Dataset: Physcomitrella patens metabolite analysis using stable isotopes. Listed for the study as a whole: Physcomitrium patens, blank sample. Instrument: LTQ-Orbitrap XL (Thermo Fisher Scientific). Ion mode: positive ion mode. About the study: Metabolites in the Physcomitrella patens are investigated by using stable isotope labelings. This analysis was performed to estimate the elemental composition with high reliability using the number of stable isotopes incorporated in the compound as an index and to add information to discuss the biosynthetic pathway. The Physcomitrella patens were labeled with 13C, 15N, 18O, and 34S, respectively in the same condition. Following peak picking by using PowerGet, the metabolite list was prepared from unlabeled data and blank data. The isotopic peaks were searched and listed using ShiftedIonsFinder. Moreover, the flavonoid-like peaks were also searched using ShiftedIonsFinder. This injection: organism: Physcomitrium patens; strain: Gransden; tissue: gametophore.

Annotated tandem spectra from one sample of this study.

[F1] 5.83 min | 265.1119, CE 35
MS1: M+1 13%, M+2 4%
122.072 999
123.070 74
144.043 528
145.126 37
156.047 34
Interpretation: Composition C12H17N4OS+; not identified further.
Annotated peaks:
- m/z 122.072 C6H8N3+

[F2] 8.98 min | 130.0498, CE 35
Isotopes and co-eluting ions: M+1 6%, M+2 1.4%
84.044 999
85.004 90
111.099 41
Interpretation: Composition C5H8NO3+; not identified further.
Annotated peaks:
- m/z 84.044 C4H6NO+ (CH2O2 lost)
Structure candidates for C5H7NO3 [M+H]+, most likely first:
- Pyroglutamic acid, O=C1CCC(C(=O)O)N1 0.26
- other 0.74

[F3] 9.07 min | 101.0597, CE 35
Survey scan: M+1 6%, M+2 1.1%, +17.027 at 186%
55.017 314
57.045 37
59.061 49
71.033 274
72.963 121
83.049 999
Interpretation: Composition C5H9O2+; not identified further.
Annotated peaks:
- m/z 55.017 C3H3O+ (C2H6O lost)
- m/z 83.049 C5H7O+ (H2O lost)
Structure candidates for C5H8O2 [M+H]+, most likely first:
- 5-valerolactone, O=C1CCCCO1 0.09
- Gamma-Valerolactone, CC1CCC(=O)O1 0.06
- Glutaraldehyde, O=CCCCC=O 0.05
- pent-2-enoic acid, CCC=CC(=O)O 0.05
- Cyclobutanecarboxylic acid, O=C(O)C1CCC1 0.05
- other 0.70
